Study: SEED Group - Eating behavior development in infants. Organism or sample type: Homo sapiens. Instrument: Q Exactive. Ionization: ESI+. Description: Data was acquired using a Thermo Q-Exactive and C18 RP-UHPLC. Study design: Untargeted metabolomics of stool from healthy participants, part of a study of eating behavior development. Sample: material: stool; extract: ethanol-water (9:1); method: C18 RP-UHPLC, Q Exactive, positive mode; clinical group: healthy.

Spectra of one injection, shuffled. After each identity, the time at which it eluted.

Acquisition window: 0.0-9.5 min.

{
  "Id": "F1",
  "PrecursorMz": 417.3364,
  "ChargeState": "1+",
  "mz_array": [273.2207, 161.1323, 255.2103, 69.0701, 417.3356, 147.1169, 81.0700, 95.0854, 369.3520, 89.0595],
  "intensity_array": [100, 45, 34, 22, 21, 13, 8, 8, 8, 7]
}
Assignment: Formula C27H44O3, ion [M+H]+. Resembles Tigogenin (CC1CCC2(OC1)OC1CC3C4CCC5CC(O)CCC5(C)C4CCC3(C)C1C2C) but not peak for peak; possibly an isomer. Belongs to Prenol lipids. Retention 8.05 min.
Fragment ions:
  m/z 69.0701 C5H9+
  m/z 81.0700 C6H9+
  m/z 95.0854 C7H11+
  m/z 147.1169 C11H15+
  m/z 161.1323 C12H17+
  m/z 255.2103 C19H27+
  m/z 273.2207 C19H29O+
  m/z 417.3356 precursor

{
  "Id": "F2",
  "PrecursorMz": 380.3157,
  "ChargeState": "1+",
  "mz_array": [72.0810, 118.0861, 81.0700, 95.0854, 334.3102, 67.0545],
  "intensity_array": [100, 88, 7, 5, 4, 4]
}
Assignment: Likely formula C23H41NO3 ([M+H]+, ion C23H42NO3+). (p = 0.97). Retention 7.53 min.
Fragment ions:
  m/z 67.0545 C5H7+
  m/z 72.0810 C4H10N+
  m/z 81.0700 C6H9+
  m/z 95.0854 C7H11+
  m/z 118.0861 C5H12NO2+
  m/z 334.3102 C22H40NO+

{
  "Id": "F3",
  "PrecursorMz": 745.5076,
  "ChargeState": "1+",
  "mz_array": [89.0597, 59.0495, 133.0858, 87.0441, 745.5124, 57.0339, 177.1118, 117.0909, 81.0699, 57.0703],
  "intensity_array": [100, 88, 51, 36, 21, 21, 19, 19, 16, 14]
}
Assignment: Likely formula C38H74O12 ([M+Na]+, ion C38H74NaO12+). This ion alone may not settle the call. (p = 0.91). Retention 8.10 min.
Fragment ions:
  m/z 57.0339 C3H5O+
  m/z 57.0703 C4H9+
  m/z 59.0495 C3H7O+
  m/z 81.0699 C6H9+
  m/z 87.0441 C4H7O2+
  m/z 89.0597 C4H9O2+
  m/z 117.0909 C6H13O2+
  m/z 177.1118 C8H17O4+
  m/z 745.5124 precursor

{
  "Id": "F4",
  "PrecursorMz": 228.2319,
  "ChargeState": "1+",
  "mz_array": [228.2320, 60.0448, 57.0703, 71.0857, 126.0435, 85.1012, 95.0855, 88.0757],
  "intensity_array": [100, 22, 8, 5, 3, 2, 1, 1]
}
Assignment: Likely formula C14H29NO ([M+H]+, ion C14H30NO+). (p = 0.90). Retention 6.69 min.
Chance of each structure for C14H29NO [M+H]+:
  0.48 N-dodecylacetamide, CCCCCCCCCCCCNC(C)=O
  0.52 none of these
Fragment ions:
  m/z 57.0703 C4H9+
  m/z 60.0448 C2H6NO+
  m/z 71.0857 C5H11+
  m/z 85.1012 C6H13+
  m/z 88.0757 C4H10NO+
  m/z 95.0855 C7H11+
  m/z 228.2320 precursor

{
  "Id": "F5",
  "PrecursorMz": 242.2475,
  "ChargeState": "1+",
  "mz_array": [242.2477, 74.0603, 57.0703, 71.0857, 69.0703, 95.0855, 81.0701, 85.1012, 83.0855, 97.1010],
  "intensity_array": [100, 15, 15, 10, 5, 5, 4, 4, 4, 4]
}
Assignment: Likely formula C15H31NO ([M+H]+, ion C15H32NO+). (p = 0.89). Retention 7.45 min.
Fragment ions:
  m/z 57.0703 C4H9+
  m/z 69.0703 C5H9+
  m/z 71.0857 C5H11+
  m/z 74.0603 C3H8NO+
  m/z 81.0701 C6H9+
  m/z 83.0855 C6H11+
  m/z 85.1012 C6H13+
  m/z 95.0855 C7H11+
  m/z 97.1010 C7H13+
  m/z 242.2477 precursor

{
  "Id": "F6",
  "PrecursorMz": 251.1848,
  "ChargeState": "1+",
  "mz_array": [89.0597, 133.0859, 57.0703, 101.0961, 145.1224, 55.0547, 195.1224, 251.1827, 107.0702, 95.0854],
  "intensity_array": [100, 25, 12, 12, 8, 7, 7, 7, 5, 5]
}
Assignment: Likely formula C12H26O5 ([M+H]+, ion C12H27O5+). Class: Organooxygen compounds. (p = 0.97). Retention 5.54 min.
Chance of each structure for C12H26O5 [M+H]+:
  0.30 Tetraethyleneglycol monobutyl ether, CCCCOCCOCCOCCOCCO
  0.70 none of these
Fragment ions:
  m/z 55.0547 C4H7+
  m/z 57.0703 C4H9+
  m/z 89.0597 C4H9O2+
  m/z 95.0854 C7H11+
  m/z 101.0961 C6H13O+
  m/z 107.0702 C4H11O3+
  m/z 145.1224 C8H17O2+
  m/z 195.1224 C8H19O5+
  m/z 251.1827 precursor

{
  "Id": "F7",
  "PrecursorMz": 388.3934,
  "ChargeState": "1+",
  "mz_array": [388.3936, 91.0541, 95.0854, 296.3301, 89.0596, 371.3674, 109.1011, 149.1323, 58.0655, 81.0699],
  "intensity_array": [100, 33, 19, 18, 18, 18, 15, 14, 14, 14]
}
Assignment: Likely formula C27H50N ([M]+, ion C27H50N+). (p = 0.72). Retention 8.21 min.
Chance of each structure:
  0.16 CC(C)CCCC(C)C1CCC2C3CCC4CC(N)CCC4(C)C3CCC12C as [M+H]+
  0.11 N-Benzyldimethylstearyl ammonium, CCCCCCCCCCCCCCCCCC[N+](C)(C)Cc1ccccc1 as [M]+
  0.73 none of these
Fragment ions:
  m/z 58.0655 C3H8N+
  m/z 81.0699 C6H9+
  m/z 91.0541 C7H7+
  m/z 95.0854 C7H11+
  m/z 109.1011 C8H13+
  m/z 149.1323 C11H17+
  m/z 296.3301 C20H42N+
  m/z 371.3674 C27H47+
  m/z 388.3936 precursor

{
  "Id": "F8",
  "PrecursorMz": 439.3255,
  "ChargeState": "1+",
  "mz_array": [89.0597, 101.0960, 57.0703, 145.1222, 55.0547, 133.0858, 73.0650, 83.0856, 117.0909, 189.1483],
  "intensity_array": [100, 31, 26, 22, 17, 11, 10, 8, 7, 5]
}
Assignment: Best ion formula, uncertain: C22H47O8+. Class: Organooxygen compounds. (p = 0.79). Retention 5.48 min.
Chance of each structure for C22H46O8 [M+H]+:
  0.24 CCCCOCCOCCOCCOCCOCCOCCOCCOCCCC
  0.15 CCCCCCCCOCCOCCOCCOCCOCCOCCOCCO
  0.61 none of these
Fragment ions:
  m/z 55.0547 C4H7+
  m/z 57.0703 C4H9+
  m/z 73.0650 C4H9O+
  m/z 83.0856 C6H11+
  m/z 89.0597 C4H9O2+
  m/z 101.0960 C6H13O+
  m/z 117.0909 C6H13O2+
  m/z 145.1222 C8H17O2+
  m/z 189.1483 C10H21O3+

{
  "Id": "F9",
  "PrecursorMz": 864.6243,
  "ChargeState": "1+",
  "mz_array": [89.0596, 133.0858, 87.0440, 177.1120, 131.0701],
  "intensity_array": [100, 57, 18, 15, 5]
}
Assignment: Likely formula C42H86O16 ([M+NH4]+, ion C42H90NO16+). Class: Organooxygen compounds. (p = 0.90). Retention 6.76 min.
Chance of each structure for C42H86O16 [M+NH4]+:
  0.30 CCCCCCCCCCCCOCCOCCOCCOCCOCCOCCOCCOCCOCCOCCOCCOCCOCCOCCOCCO
  0.70 none of these
Fragment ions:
  m/z 87.0440 C4H7O2+
  m/z 89.0596 C4H9O2+
  m/z 131.0701 C6H11O3+
  m/z 177.1120 C8H17O4+

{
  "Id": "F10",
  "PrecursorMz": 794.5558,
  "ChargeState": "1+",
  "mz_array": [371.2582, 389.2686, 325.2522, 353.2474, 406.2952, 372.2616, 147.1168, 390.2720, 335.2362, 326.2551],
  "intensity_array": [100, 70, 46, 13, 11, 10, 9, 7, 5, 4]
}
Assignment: Likely formula C24H36O4 ([2M+NH4]+, ion C48H76NO8+). Class: Steroids and steroid derivatives. This ion alone may not settle the call. (p = 0.91). Retention 5.50 min.
Fragment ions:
  m/z 147.1168 C11H15+
  m/z 325.2522 C23H33O+
  m/z 335.2362 C24H31O+
  m/z 353.2474 C24H33O2+
  m/z 371.2582 C24H35O3+
  m/z 389.2686 C24H37O4+
  m/z 406.2952 C24H40NO4+

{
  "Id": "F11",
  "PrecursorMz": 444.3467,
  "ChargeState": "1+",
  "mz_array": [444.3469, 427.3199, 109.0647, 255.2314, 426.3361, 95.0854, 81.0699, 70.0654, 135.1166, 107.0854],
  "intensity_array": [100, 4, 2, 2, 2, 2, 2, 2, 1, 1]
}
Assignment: Composition C28H46NO3+; not identified further. (p = 0.99). Retention 7.21 min.
Fragment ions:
  m/z 70.0654 C4H8N+
  m/z 81.0699 C6H9+
  m/z 95.0854 C7H11+
  m/z 107.0854 C8H11+
  m/z 109.0647 C7H9O+
  m/z 135.1166 C10H15+
  m/z 255.2314 C16H31O2+
  m/z 426.3361 C28H44NO2+
  m/z 427.3199 C28H43O3+
  m/z 444.3469 precursor

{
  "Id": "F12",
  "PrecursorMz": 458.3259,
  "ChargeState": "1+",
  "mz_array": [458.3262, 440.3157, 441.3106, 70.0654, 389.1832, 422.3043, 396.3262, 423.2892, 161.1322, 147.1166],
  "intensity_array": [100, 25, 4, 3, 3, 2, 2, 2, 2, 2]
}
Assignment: Composition C28H44NO4+; not identified further. (p = 0.99). Retention 5.80 min.
Fragment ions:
  m/z 70.0654 C4H8N+
  m/z 147.1166 C11H15+
  m/z 161.1322 C12H17+
  m/z 396.3262 C27H42NO+
  m/z 422.3043 C28H40NO2+
  m/z 423.2892 C28H39O3+
  m/z 440.3157 C28H42NO3+
  m/z 458.3262 precursor

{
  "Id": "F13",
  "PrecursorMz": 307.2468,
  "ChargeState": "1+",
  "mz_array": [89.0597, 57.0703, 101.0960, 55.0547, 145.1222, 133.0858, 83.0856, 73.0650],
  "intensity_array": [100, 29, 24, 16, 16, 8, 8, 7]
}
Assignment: Likely formula C16H34O5 ([M+H]+, ion C16H35O5+). Class: Organooxygen compounds. (p = 1.00). Retention 5.52 min.
Chance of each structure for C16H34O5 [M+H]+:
  0.47 1-[2-[2-[2-(2-butoxyethoxy)ethoxy]ethoxy]ethoxy]butane, CCCCOCCOCCOCCOCCOCCCC
  0.53 none of these
Fragment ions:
  m/z 55.0547 C4H7+
  m/z 57.0703 C4H9+
  m/z 73.0650 C4H9O+
  m/z 83.0856 C6H11+
  m/z 89.0597 C4H9O2+
  m/z 101.0960 C6H13O+
  m/z 145.1222 C8H17O2+

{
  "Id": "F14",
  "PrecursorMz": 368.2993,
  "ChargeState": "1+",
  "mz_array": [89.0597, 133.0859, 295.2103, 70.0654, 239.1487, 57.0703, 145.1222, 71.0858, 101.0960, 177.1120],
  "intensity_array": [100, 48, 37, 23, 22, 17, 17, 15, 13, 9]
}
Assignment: Composition C18H42NO6+; not identified further. Class: Organooxygen compounds. (p = 1.00). Retention 5.38 min.
Fragment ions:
  m/z 57.0703 C4H9+
  m/z 71.0858 C5H11+
  m/z 89.0597 C4H9O2+
  m/z 101.0960 C6H13O+
  m/z 145.1222 C8H17O2+
  m/z 177.1120 C8H17O4+
  m/z 239.1487 C10H23O6+
  m/z 295.2103 C14H31O6+

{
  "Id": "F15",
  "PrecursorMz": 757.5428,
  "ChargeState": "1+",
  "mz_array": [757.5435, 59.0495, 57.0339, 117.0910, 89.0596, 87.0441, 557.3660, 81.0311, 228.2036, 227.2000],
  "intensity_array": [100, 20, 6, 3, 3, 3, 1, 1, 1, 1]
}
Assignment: Likely formula C40H78O11 ([M+Na]+, ion C40H78NaO11+). Class: Glycerolipids. This ion alone may not settle the call. (p = 0.91). Retention 9.40 min.
Fragment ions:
  m/z 57.0339 C3H5O+
  m/z 59.0495 C3H7O+
  m/z 81.0311 C3H6NaO+
  m/z 87.0441 C4H7O2+
  m/z 117.0910 C6H13O2+
  m/z 227.2000 C14H27O2+
  m/z 557.3660 C28H54NaO9+
  m/z 757.5435 precursor

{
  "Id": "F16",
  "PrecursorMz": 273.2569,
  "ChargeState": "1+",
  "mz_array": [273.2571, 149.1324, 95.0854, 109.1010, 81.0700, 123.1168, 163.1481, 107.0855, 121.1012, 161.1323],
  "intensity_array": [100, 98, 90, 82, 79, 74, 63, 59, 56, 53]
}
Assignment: Composition C20H33+; not identified further. (p = 1.00). Retention 7.93 min.
Fragment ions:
  m/z 81.0700 C6H9+
  m/z 95.0854 C7H11+
  m/z 107.0855 C8H11+
  m/z 109.1010 C8H13+
  m/z 121.1012 C9H13+
  m/z 123.1168 C9H15+
  m/z 149.1324 C11H17+
  m/z 161.1323 C12H17+
  m/z 163.1481 C12H19+
  m/z 273.2571 precursor

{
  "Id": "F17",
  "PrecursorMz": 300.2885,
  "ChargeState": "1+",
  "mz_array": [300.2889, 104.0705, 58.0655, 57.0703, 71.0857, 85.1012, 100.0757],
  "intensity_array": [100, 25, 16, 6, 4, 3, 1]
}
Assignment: Composition C18H38NO2+; not identified further. (p = 1.00). Retention 5.97 min.
Chance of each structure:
  0.06 laurcetium, CCCCCCCCCCCC[N+](C)(C)CC(=O)OCC as [M]+
  0.04 carboxymethyl-dimethyl-tetradecylazanium, CCCCCCCCCCCCCC[N+](C)(C)CC(=O)O as [M+H]+
  0.90 none of these
Fragment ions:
  m/z 57.0703 C4H9+
  m/z 58.0655 C3H8N+
  m/z 71.0857 C5H11+
  m/z 85.1012 C6H13+
  m/z 100.0757 C5H10NO+
  m/z 104.0705 C4H10NO2+
  m/z 300.2889 precursor

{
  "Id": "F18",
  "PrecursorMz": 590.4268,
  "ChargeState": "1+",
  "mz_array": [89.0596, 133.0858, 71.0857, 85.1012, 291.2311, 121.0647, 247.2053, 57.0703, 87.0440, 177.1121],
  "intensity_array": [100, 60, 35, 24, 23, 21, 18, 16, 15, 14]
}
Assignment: Level 3: related to the [M+NH4]+ ion of Nonoxynol-9, CCCCCCCCCc1ccc(OCCOCCOCCOCCOCCOCCOCCOCCOCCO)cc1, with -C2H4O (-44.0262 Da). Formula C31H56O9, [M+NH4]+. Retention 6.75 min.
Fragment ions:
  m/z 57.0703 C4H9+
  m/z 71.0857 C5H11+
  m/z 85.1012 C6H13+
  m/z 87.0440 C4H7O2+
  m/z 121.0647 C8H9O+
  m/z 247.2053 C17H27O+
  m/z 291.2311 C19H31O2+

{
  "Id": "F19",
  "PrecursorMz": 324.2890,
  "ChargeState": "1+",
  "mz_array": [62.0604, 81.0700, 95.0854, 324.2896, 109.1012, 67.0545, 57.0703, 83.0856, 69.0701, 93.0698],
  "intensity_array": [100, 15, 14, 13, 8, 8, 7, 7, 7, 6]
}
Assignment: Lipid NAE 18:2 (C20H37NO2, [M+H]+); chains and positions are not fixed. (p = 0.96). Retention 6.92 min.
Fragment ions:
  m/z 57.0703 C4H9+
  m/z 62.0604 C2H8NO+
  m/z 67.0545 C5H7+
  m/z 69.0701 C5H9+
  m/z 81.0700 C6H9+
  m/z 83.0856 C6H11+
  m/z 93.0698 C7H9+
  m/z 95.0854 C7H11+
  m/z 109.1012 C8H13+
  m/z 324.2896 precursor

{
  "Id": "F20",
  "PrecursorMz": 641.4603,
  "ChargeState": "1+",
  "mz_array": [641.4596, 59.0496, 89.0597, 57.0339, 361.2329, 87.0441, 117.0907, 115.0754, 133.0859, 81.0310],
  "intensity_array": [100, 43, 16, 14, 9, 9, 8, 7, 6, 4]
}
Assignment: Likely formula C34H66O9 ([M+Na]+, ion C34H66NaO9+). This ion alone may not settle the call. (p = 0.90). Retention 9.17 min.
Fragment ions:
  m/z 57.0339 C3H5O+
  m/z 59.0496 C3H7O+
  m/z 81.0310 C3H6NaO+
  m/z 87.0441 C4H7O2+
  m/z 115.0754 C6H11O2+
  m/z 117.0907 C6H13O2+
  m/z 641.4596 precursor

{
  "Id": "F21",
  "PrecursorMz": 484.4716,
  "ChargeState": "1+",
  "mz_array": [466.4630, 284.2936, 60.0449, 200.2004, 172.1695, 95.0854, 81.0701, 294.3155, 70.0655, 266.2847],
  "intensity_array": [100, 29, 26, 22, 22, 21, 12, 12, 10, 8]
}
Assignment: Likely formula C30H61NO3 ([M+H]+, ion C30H62NO3+). (p = 0.95). Retention 9.47 min.
Fragment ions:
  m/z 60.0449 C2H6NO+
  m/z 70.0655 C4H8N+
  m/z 81.0701 C6H9+
  m/z 95.0854 C7H11+
  m/z 172.1695 C10H22NO+
  m/z 200.2004 C12H26NO+
  m/z 266.2847 C18H36N+
  m/z 284.2936 C18H38NO+
  m/z 294.3155 C20H40N+
  m/z 466.4630 C30H60NO2+

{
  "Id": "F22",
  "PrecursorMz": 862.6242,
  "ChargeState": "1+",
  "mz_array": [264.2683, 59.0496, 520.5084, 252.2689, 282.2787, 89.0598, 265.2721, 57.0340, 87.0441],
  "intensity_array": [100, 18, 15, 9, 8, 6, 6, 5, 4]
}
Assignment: Likely formula C46H87NO13 ([M+H]+, ion C46H88NO13+). Class: Sphingolipids. (p = 0.98). Retention 9.16 min.
Fragment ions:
  m/z 57.0340 C3H5O+
  m/z 59.0496 C3H7O+
  m/z 87.0441 C4H7O2+
  m/z 252.2689 C17H34N+
  m/z 264.2683 C18H34N+
  m/z 282.2787 C18H36NO+
  m/z 520.5084 C34H66NO2+

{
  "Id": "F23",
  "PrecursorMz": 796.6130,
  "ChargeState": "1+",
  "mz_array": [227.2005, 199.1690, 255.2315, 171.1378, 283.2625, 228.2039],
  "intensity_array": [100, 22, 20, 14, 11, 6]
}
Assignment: Likely formula C42H82O12 ([M+NH4]+, ion C42H86NO12+). (p = 0.95). Retention 9.37 min.
Chance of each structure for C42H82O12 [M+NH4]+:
  0.44 CCCCCCCCCCCC(=O)OCCOCCOCCOCCOCCOCCOCCOCCOCCOC(=O)CCCCCCCCCCC
  0.06 CCCCCCCCCCCCCC(=O)OCCOCCOCCOCCOCCOCCOCCOCCOCCOC(=O)CCCCCCCCC (in silico)
  0.50 none of these
Fragment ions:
  m/z 171.1378 C10H19O2+
  m/z 199.1690 C12H23O2+
  m/z 227.2005 C14H27O2+
  m/z 255.2315 C16H31O2+
  m/z 283.2625 C18H35O2+

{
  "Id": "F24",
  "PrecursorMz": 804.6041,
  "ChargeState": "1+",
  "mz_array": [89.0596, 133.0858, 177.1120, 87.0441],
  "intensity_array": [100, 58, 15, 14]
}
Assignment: Likely formula C40H82O14 ([M+NH4]+, ion C40H86NO14+). (p = 0.91). Retention 7.45 min.
Chance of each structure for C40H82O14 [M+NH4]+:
  0.49 CCCCCCCCCCCCCCOCCOCCOCCOCCOCCOCCOCCOCCOCCOCCOCCOCCOCCO
  0.51 none of these
Fragment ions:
  m/z 87.0441 C4H7O2+
  m/z 89.0596 C4H9O2+
  m/z 177.1120 C8H17O4+

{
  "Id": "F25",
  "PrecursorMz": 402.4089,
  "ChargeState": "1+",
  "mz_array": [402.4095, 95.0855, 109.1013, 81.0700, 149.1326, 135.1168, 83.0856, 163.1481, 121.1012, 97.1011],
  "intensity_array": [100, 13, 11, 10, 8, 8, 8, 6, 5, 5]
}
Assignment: Composition C28H52N+; not identified further. Class: Steroids and steroid derivatives. (p = 0.97). Retention 8.51 min.
Fragment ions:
  m/z 81.0700 C6H9+
  m/z 83.0856 C6H11+
  m/z 95.0855 C7H11+
  m/z 97.1011 C7H13+
  m/z 109.1013 C8H13+
  m/z 121.1012 C9H13+
  m/z 135.1168 C10H15+
  m/z 149.1326 C11H17+
  m/z 163.1481 C12H19+
  m/z 402.4095 precursor

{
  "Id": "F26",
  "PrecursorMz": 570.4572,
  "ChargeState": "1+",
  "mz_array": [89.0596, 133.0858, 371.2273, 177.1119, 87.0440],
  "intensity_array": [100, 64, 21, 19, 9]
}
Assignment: Likely formula C29H60O9 ([M+NH4]+, ion C29H64NO9+). Class: Organooxygen compounds. (p = 0.96). Retention 7.22 min.
Chance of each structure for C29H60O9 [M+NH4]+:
  0.26 CCCCCCCCCCCC(C)OCCOCCOCCOCCOCCOCCOCCOCCO
  0.14 CCCCCCCCCCCCCOCCOCCOCCOCCOCCOCCOCCOCCO
  0.04 CCCCCCCCCCC(CC)OCCOCCOCCOCCOCCOCCOCCOCCO (in silico)
  0.03 CCCCCCC(CCCCCC)OCCOCCOCCOCCOCCOCCOCCOCCO (in silico)
  0.53 none of these
Fragment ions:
  m/z 87.0440 C4H7O2+
  m/z 89.0596 C4H9O2+
  m/z 177.1119 C8H17O4+
  m/z 371.2273 C16H35O9+

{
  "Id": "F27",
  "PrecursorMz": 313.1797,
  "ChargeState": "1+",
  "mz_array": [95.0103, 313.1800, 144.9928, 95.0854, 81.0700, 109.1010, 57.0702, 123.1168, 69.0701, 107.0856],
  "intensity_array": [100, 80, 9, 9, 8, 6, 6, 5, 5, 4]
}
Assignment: Likely formula C15H30O3S ([M+Na]+, ion C15H30NaO3S+). Class: Fatty Acyls. This ion alone may not settle the call. (p = 0.93). Retention 6.03 min.
Fragment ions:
  m/z 57.0702 C4H9+
  m/z 69.0701 C5H9+
  m/z 81.0700 C6H9+
  m/z 95.0103 C3H4NaO2+
  m/z 95.0854 C7H11+
  m/z 107.0856 C8H11+
  m/z 109.1010 C8H13+
  m/z 123.1168 C9H15+
  m/z 144.9928 C3H6NaO3S+
  m/z 313.1800 precursor

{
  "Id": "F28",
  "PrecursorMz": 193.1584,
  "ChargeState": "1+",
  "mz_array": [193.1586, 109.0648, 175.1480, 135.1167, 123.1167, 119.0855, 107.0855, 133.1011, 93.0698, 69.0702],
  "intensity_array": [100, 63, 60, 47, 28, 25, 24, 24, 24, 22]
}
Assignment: Composition C13H21O+; not identified further. (p = 1.00). Retention 6.09 min.
Chance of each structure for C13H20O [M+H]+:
  0.39 Ionone, CC(=O)C=CC1C(C)=CCCC1(C)C
  0.10 pseudoionone, CC(=O)C=CC=C(C)CCC=C(C)C
  0.04 7-methyl-4-propan-2-yl-1,3,3a,4,5,7a-hexahydroinden-2-one, CC1=CCC(C(C)C)C2CC(=O)CC12
  0.47 none of these
Fragment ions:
  m/z 69.0702 C5H9+
  m/z 93.0698 C7H9+
  m/z 107.0855 C8H11+
  m/z 109.0648 C7H9O+
  m/z 119.0855 C9H11+
  m/z 123.1167 C9H15+
  m/z 135.1167 C10H15+
  m/z 175.1480 C13H19+
  m/z 193.1586 precursor

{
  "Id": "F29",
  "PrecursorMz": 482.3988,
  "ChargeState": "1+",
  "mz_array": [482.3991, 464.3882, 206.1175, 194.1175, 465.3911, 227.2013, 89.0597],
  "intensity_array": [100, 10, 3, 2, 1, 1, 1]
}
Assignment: Best ion formula, uncertain: C32H52NO2+. (p = 0.87). Retention 7.98 min.
Fragment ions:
  m/z 194.1175 C11H16NO2+
  m/z 206.1175 C12H16NO2+
  m/z 227.2013 C14H27O2+
  m/z 464.3882 C32H50NO+
  m/z 482.3991 precursor

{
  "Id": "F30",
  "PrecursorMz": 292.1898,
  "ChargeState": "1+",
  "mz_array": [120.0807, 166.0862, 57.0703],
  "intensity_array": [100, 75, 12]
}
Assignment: Level 2: Phe-C8:0 | C17H25NO3 | [M+H]+ | C(=O)(CCCCCCC)NC(Cc1ccccc1)C(=O)O A positional isomer or stereoisomer could give the same spectrum. Retention 5.35 min.
Fragment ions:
  m/z 57.0703 C4H9+ (*CCCC)
  m/z 120.0807 C8H10N+ phenylalanine immonium
  m/z 166.0862 C9H12NO2+ (*NC(Cc1ccccc1)C(=O)O)

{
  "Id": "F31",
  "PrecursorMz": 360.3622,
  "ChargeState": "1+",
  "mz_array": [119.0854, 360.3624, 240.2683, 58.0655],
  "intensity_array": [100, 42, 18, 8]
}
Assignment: Composition C25H46N+; not identified further. Class: Benzene and substituted derivatives. (p = 1.00). Retention 7.37 min.
Fragment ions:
  m/z 58.0655 C3H8N+
  m/z 119.0854 C9H11+
  m/z 240.2683 C16H34N+
  m/z 360.3624 precursor

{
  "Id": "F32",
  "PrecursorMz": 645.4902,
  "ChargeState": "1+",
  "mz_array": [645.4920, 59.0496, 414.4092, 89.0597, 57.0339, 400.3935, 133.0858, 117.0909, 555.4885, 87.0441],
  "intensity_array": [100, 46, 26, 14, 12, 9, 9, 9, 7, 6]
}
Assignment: Likely formula C34H70O9 ([M+Na]+, ion C34H70NaO9+). Class: Organooxygen compounds. This ion alone may not settle the call. (p = 0.91). Retention 8.98 min.
Fragment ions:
  m/z 57.0339 C3H5O+
  m/z 59.0496 C3H7O+
  m/z 87.0441 C4H7O2+
  m/z 117.0909 C6H13O2+
  m/z 645.4920 precursor
